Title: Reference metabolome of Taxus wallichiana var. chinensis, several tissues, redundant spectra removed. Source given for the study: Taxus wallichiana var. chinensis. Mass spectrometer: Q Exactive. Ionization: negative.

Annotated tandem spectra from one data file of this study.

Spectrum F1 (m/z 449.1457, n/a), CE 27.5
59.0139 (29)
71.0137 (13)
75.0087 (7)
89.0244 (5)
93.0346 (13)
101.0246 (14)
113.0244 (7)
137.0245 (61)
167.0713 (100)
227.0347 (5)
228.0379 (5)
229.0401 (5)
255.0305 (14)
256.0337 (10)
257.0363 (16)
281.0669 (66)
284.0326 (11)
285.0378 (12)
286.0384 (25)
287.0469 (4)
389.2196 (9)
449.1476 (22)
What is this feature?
Composition C22H25O10-; not identified further. Confidence 1.00.

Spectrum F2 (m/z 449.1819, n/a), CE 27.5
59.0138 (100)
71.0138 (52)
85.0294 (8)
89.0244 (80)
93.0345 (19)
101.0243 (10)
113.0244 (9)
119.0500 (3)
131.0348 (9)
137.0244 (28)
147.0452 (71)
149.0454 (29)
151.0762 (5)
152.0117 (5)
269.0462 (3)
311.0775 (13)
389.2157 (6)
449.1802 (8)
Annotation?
Peaks explained: 89.0244 C3H5O3-, 59.0138 C2H3O2-. Likely formula C23H30O9 ([M-H]-, ion C23H29O9-). Confidence 0.72.

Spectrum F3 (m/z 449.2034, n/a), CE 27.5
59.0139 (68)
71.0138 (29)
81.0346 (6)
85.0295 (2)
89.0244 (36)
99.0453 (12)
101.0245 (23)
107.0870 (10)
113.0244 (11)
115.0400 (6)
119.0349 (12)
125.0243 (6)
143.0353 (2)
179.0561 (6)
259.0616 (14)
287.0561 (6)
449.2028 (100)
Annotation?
Composition C20H33O11-; not identified further. Confidence 0.97.

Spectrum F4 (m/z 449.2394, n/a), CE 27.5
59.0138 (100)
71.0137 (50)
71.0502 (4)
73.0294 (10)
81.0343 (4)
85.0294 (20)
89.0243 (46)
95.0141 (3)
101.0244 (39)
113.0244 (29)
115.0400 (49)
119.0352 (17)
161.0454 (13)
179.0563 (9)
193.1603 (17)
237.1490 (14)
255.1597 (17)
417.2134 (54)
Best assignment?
Peaks explained: 417.2134 C20H33O9-, 59.0138 C2H3O2-. Composition C21H37O10-; not identified further. Confidence 0.99.

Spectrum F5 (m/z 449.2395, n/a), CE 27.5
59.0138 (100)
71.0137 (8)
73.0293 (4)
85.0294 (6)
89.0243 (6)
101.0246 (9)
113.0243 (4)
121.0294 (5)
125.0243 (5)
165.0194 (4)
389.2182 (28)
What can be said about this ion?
Fragment formulas: 389.2182 C19H33O8-, 101.0246 C4H5O3-, 59.0138 C2H3O2-. Composition C21H37O10-; not identified further. Confidence 1.00.
